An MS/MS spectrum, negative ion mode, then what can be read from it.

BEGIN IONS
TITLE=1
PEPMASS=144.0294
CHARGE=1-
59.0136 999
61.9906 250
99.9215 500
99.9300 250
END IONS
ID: Composition C5H6NO4-; not identified further. Observed at 7.1 min.
Peak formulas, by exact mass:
- 59.0136 C2H3O2-

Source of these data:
Source: Homo sapiens
Instrument: ABI Sciex 6600 TripleTOF
Run details: material: Cultured cells; strain: PLC/PRF/5 (PLC) hepatocellular carcinoma cell line; genotype: circLARP2 knockout; chromatography: HILIC; ACQUITY UPLC BEH Amide (100 x 2.1mm,1.7um)
Title: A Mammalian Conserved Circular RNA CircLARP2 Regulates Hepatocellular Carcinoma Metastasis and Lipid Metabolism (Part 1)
